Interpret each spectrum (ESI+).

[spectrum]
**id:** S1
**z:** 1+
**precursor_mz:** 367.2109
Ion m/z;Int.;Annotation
133.103;15;C10H13+
147.118;14;C11H15+
159.117;14;C12H15+
167.110;16;
173.135;16;
185.136;15;
187.112;16;C13H15O+
203.145;19;C14H19O+
211.148;19;
215.146;30;C15H19O+
215.180;23;C16H23+
225.166;71;C17H21+
233.119;17;C14H17O3+
239.182;14;C18H23+
243.174;77;C17H23O+
244.176;17;
249.157;19;
255.176;27;C18H23O+
257.188;14;
261.147;26;
267.172;34;
271.170;28;C18H23O2+ loss of C2H8O4
285.184;36;
289.179;36;C18H25O3+ loss of C2H6O3
303.195;100;C19H27O3+ loss of CH2O2 + H2O
304.200;20;
331.191;27;C20H27O4+ loss of 2 H2O
349.200;16;
Result: Ion C20H31O6+, likely [M+H]+ of C20H30O6; structure open. RT 259 s.

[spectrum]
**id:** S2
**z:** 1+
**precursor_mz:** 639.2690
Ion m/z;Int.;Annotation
239.059;11;
257.070;25;
258.073;4;
275.080;100;C15H10F3N2+
276.085;11;
277.086;4;
439.163;60;C25H22F3N2O2+
440.166;13;
Result: Ion C35H38F3N2O6+; neutral C35H37F3N2O6, RDBE 17; structure open. RT 218 s.

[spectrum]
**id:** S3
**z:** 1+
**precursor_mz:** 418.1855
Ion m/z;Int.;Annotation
143.052;11;
232.059;5;
251.144;18;C18H19O+
252.145;3;
297.148;100;C19H21O3+
298.151;20;
299.152;3;
326.174;4;
354.168;27;C18H26O7+•
355.169;5;
372.180;19;
400.175;4;C22H26NO6+ loss of H2O
Result: The ion is C22H28NO7+. RT 234 s.

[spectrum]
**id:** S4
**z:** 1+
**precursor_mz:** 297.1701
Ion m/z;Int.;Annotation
105.072;11;
131.089;31;
133.105;8;
145.103;22;
147.085;6;
157.104;15;
158.111;8;
159.086;6;
159.118;29;C12H15+
169.105;9;
171.117;16;C13H15+
172.124;9;
173.134;100;C13H17+
174.135;21;
177.096;20;
187.113;10;C13H15O+
187.150;47;C14H19+
188.157;9;
189.129;11;C13H17O+
191.145;8;C13H19O+
197.134;21;C15H17+
202.106;10;
205.156;7;
215.144;24;C15H19O+ loss of CH6O4
219.135;7;
233.154;54;C15H21O2+ loss of CH2O2 + H2O
251.178;10;
295.187;11;
Result: Ion C16H25O5+, likely [M+H]+ of C16H24O5; structure open. RT 211 s.
Candidates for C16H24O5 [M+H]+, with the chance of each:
- Asperolide C, CC1(C(=O)O)CCCC2(C)C3CC(=O)OC3(CO)CCC12 (0.07)
- C=C1C(O)CC2C(C)(C(=O)O)CCCC2(C)C1CC(=O)O (0.04)
- none of these (0.89)

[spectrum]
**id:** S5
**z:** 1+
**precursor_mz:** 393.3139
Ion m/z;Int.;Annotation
183.120;24;
194.109;23;C15H14+•
195.120;43;
196.125;17;
197.135;36;
207.117;24;C16H15+
208.129;18;
209.133;97;C16H17+
211.150;30;C16H19+
213.127;24;
215.144;31;C15H19O+
221.133;51;C17H17+
223.150;70;C17H19+
227.145;100;C16H19O+
228.152;19;C16H20O+•
229.160;20;C16H21O+
235.149;21;C18H19+
237.167;22;
239.145;47;C17H19O+
241.160;78;C17H21O+
249.164;65;C19H21+
250.170;26;
267.175;94;C19H23O+
268.175;30;
277.194;19;
291.212;25;C22H27+
305.225;19;
375.303;41;
Result: Tentative composition C28H41O+. RT 455 s.

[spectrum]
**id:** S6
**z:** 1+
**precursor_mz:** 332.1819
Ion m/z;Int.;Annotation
96.049;17;
97.052;8;
98.066;14;
98.103;16;
120.085;25;
121.087;20;C5H13O3+
128.074;37;
130.052;12;C8H6N2+•
132.107;12;
143.119;16;C7H15N2O+
144.073;14;
144.105;94;
145.110;9;
155.085;20;C12H11+
156.069;100;C10H8N2+•
157.069;16;
173.131;19;
174.137;14;
181.137;25;
187.111;8;
198.112;18;C10H16NO3+
208.147;17;
209.128;76;
210.134;28;C8H20NO5+
243.133;10;
254.150;11;C12H20N3O3+ loss of C2H6O3
255.134;35;C12H19N2O4+ loss of C2H7NO2
314.171;35;C14H24N3O5+ loss of H2O
Result: Ion C14H26N3O6+, likely [M+H]+ of C14H25N3O6; structure open. RT 134 s.

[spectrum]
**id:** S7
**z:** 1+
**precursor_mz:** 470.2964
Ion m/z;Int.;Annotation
98.102;5;
116.075;20;
129.071;7;C10H9+
131.122;6;
133.053;88;C8H7NO+•
134.057;8;
144.105;15;
152.111;6;
169.135;9;C9H17N2O+
178.086;5;
196.145;54;C10H18N3O+
197.130;67;C10H17N2O2+
198.131;8;
214.156;100;C10H20N3O2+
215.157;16;
224.139;30;C11H18N3O2+
225.125;17;C11H17N2O3+
229.155;15;C11H21N2O3+
230.148;4;
242.149;38;
258.135;20;
268.093;5;C11H14N3O5+
276.144;76;
277.148;12;
292.201;7;
337.222;9;
338.210;8;C17H28N3O4+
355.234;13;C17H31N4O4+
Result: Ion C22H40N5O6+, likely [M+H]+ of C22H39N5O6; structure open. RT 189 s.
Candidates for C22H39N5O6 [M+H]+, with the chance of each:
- Gln-Leu-Leu-Pro, CC(C)CC(NC(=O)C(N)CCC(N)=O)C(=O)NC(CC(C)C)C(=O)N1CCCC1C(=O)O (0.09)
- CCC(C)C(NC(=O)C(N)CCC(N)=O)C(=O)NC(CC(C)C)C(=O)N1CCCC1C(=O)O (in silico) (0.03)
- none of these (0.88)

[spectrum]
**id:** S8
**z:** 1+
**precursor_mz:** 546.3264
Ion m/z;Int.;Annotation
95.058;11;
109.071;10;
116.075;10;
120.086;46;
143.123;19;
145.105;12;
151.041;16;
178.051;16;C9H8NO3+
192.100;18;C6H14N3O4+
205.102;19;C16H13+
206.048;13;
213.126;17;C10H17N2O3+
220.103;11;
229.121;10;
233.164;100;
234.170;20;
261.159;81;
262.159;17;C16H22O3+•
266.082;9;C16H12NO3+
279.159;12;
290.189;17;C16H24N3O2+
293.075;9;
294.108;9;C13H16N3O5+
318.182;82;C17H24N3O3+
319.130;14;C16H19N2O5+
319.178;20;C16H23N4O3+
403.266;12;C26H33N3O+•
544.265;12;
Result: Ion C28H44N5O6+, likely [M+H]+ of C28H43N5O6; structure open. RT 225 s.

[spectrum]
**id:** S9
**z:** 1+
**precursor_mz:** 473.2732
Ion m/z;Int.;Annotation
110.079;4;
116.076;21;
120.083;16;
121.086;3;
129.108;3;
159.093;4;
200.133;3;
201.128;9;C14H17O+
211.145;4;C11H19N2O2+
212.103;5;C9H14N3O3+
213.123;100;C10H17N2O3+
214.128;11;
214.156;5;C10H20N3O2+
215.141;5;C10H19N2O3+
233.166;8;C14H21N2O+
260.115;7;
261.157;4;C10H21N4O4+
Result: Ion C25H37N4O5+, likely [M+H]+ of C25H36N4O5; structure open. RT 179 s.
Candidates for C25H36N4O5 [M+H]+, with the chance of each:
- Ile-Phe-Pro-Pro, CCC(C)C(N)C(=O)NC(Cc1ccccc1)C(=O)N1CCCC1C(=O)N1CCCC1C(=O)O (0.11)
- CCC(C)C(NC(=O)C(N)Cc1ccccc1)C(=O)N1CCCC1C(=O)N1CCCC1C(=O)O (in silico) (0.11)
- CC(C)CC(NC(=O)C(N)Cc1ccccc1)C(=O)N1CCCC1C(=O)N1CCCC1C(=O)O (in silico) (0.09)
- none of these (0.69)

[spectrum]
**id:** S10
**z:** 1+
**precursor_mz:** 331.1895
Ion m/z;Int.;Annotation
109.107;3;
145.068;9;
157.105;4;
159.083;16;
160.086;3;
161.098;5;C11H13O+
171.082;12;C12H11O+
185.098;5;C13H13O+
188.085;4;
203.108;100;C13H15O2+
204.111;13;
209.133;5;C16H17+
211.115;3;
215.108;12;C14H15O2+
227.145;5;C16H19O+
229.124;7;C15H17O2+
239.143;4;C17H19O+ loss of C3H8O3
252.151;3;
267.173;8;
285.182;5;
287.202;3;
313.180;11;C20H25O3+ loss of H2O
331.188;15;
Result: The ion is C20H27O4+. RT 275 s.

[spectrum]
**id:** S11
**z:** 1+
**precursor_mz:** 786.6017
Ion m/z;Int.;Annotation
126.096;3;
138.094;11;
156.104;3;
184.075;100;C5H15NO4P+
185.077;6;
257.226;5;C19H29+
273.219;4;
274.251;5;
275.237;4;C19H31O+
278.247;3;
290.248;7;C19H32NO+
300.289;12;
308.258;5;
Result: phosphatidylcholine; PC 36:2; C44H84NO8P; [M+H]+. RT 500 s.

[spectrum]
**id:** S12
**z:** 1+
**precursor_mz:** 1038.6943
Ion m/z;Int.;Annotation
212.166;5;C12H22NO2+
242.150;4;
269.185;11;C10H21N8O+
299.171;5;
340.258;11;
368.253;52;
369.256;11;
384.222;5;
453.306;100;
454.309;25;
455.313;4;
469.276;6;
510.328;15;
511.329;5;
540.312;7;
567.349;50;
568.352;17;
586.392;7;
666.418;54;
667.421;23;
668.424;4;
751.471;59;
752.473;28;
753.475;6;
808.493;27;
809.494;10;
921.576;19;
922.582;9;C43H76N11O11+
Result: Ion C50H92N11O12+, likely [M+H]+ of C50H91N11O12; structure open. RT 374 s.
Candidates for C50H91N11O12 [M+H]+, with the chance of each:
- CCCCCCCC(=O)NC(C)(C)C(=O)NCC(=O)NC(C(=O)NC(C)(C)C(=O)NCC(=O)NCC(=O)NC(C(=O)NC(C)(C)C(=O)NCC(=O)NC(C(=O)NC(CO)CC(C)C)C(C)CC)C(C)C)C(C)C (0.48)
- none of these (0.52)

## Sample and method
Organisms in the study include: Trachymyrmex septentrionalis, Trichoderma sp. JKS1884
Acquired on: maXis
Study design: Fungus gardens of the fungus-growing ant Trachymyrmex septentrionalis were treated with Trichoderma sp. JKS1884 or PBS control or left untreated (dry), with or without ants. Fungus garden and ant extracts were sampled at day 0, 2 and 4 to follow metabolite changes during colonization.
Treatment: PBS control
Extract: dichloromethane:methanol 2:1
Time: day 2
Material: fungus garden
Title: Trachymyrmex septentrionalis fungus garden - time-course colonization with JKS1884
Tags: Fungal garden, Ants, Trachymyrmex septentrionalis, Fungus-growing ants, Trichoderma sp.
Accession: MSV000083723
